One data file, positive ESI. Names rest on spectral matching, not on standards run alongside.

dict(Id=1, SelectedIonMz=102.0919, Z="1+", CollisionEnergy=60, data={56.0504: (38, "C3H6N+ (loss of C2H6O)"), 56.9657: 215, 57.9358: 25, 58.0660: (379, "C3H8N+ (loss of C2H4O)"), 60.0454: (65, "C2H6NO+ (loss of C3H6)"), 71.9527: 35, 74.0608: (53, "C3H8NO+ (loss of C2H4)"), 74.0973: (33, "C4H12N+ (loss of CO)"), 84.0816: (25, "C5H10N+ (loss of H2O)"), 84.9604: 262, 85.0290: 31, 102.0919: (999, "precursor")})
Interpretation: Ion formula C5H12NO+; adduct and structure open. (p = 0.91). Elutes at 42 s.

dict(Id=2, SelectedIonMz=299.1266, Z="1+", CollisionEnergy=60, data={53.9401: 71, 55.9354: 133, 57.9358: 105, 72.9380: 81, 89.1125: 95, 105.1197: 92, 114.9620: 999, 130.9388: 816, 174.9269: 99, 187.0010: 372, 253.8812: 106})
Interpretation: No confident match or formula. Elutes at 46 s.

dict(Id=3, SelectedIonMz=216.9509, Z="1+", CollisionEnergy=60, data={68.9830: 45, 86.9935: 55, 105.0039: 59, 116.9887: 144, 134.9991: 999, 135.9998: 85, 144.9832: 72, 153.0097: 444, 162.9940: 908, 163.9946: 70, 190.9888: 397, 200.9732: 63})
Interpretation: No confident match or formula. Elutes at 59 s.

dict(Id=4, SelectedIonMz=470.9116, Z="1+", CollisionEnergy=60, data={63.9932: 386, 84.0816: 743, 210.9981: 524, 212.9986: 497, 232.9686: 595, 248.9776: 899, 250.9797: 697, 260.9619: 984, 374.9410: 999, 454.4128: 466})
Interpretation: Not annotated. Elutes at 67 s.

dict(Id=5, SelectedIonMz=189.1600, Z="1+", CollisionEnergy=60, data={56.0504: (61, "C3H6N+"), 60.0817: (172, "C3H10N+ protonated trimethylamine"), 67.0551: (87, "C5H7+"), 84.0815: (999, "C5H10N+"), 130.0865: (172, "C6H12NO2+ (loss of C3H9N)"), 189.1600: (112, "precursor")})
Interpretation: [M+H]+, C9H20N2O2, C[N+](C)(C)CCCCC(N)C(=O)[O-], Nepsilon,nepsilon,nepsilon-trimethyllysine [level 2]. Elutes at 67 s.

dict(Id=6, SelectedIonMz=156.0770, Z="1+", CollisionEnergy=60, data={56.0504: (104, "C3H6N+"), 72.0816: 103, 81.0454: (54, "C4H5N2+ (*Cc1cnc[nH]1)"), 82.0533: 137, 83.0611: (406, "C4H7N2+ (*Cc1cnc[nH]1)"), 85.0767: 87, 86.9933: 47, 93.0454: (260, "C5H5N2+ (loss of CH5NO2)"), 95.0610: (90, "C5H7N2+ (loss of CH3NO2)"), 100.0249: 53, 105.0037: 101, 110.0717: (999, "C5H8N3+ histidine immonium"), 128.0195: 53, 156.0770: (112, "precursor")})
Interpretation: [M+H]+, C6H9N3O2, NC(Cc1cnc[nH]1)C(=O)O, histidine [level 2]. (Carboxylic acids and derivatives). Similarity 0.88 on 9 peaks. Elutes at 67 s.

dict(Id=7, SelectedIonMz=188.1761, Z="1+", CollisionEnergy=60, data={58.0661: (43, "C3H8N+"), 60.0817: 60, 67.0551: 40, 72.0452: (61, "C3H6NO+"), 72.0816: (999, "C4H10N+"), 84.0815: (402, "C5H10N+"), 100.0762: (406, "C5H10NO+ (loss of C4H12N2)"), 130.0865: 59, 171.1495: (73, "C9H19N2O+ (loss of NH3)"), 188.1758: (59, "precursor")})
Interpretation: [M+H]+ of C9H21N3O. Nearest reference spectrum N1-Acetylspermidine, CC(=O)NCCCNCCCCN; the fit is partial, so an isomer is as likely. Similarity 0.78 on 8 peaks. Elutes at 69 s.

dict(Id=8, SelectedIonMz=175.1193, Z="1+", CollisionEnergy=60, data={60.0566: 191, 70.0660: (999, "C4H8N+"), 116.0710: (103, "C5H10NO2+ (*CCCC(N)C(=O)O)"), 130.0977: (48, "C5H12N3O+ (loss of CH3NO)"), 175.1193: (128, "precursor")})
Interpretation: [M+H]+ of Arginine (C6H14N4O2); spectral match. N=C(N)NCCCC(N)C(=O)O. Elutes at 69 s.

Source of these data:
MS platform: Thermo Q Exactive Orbitrap
Run type: pooled QC
Run details: material: Feces; chromatography: Reversed phase; ACQUITY UPLC HSS T3 (100 x 2.1mm, 1.8um); duration: 2 weeks
Title: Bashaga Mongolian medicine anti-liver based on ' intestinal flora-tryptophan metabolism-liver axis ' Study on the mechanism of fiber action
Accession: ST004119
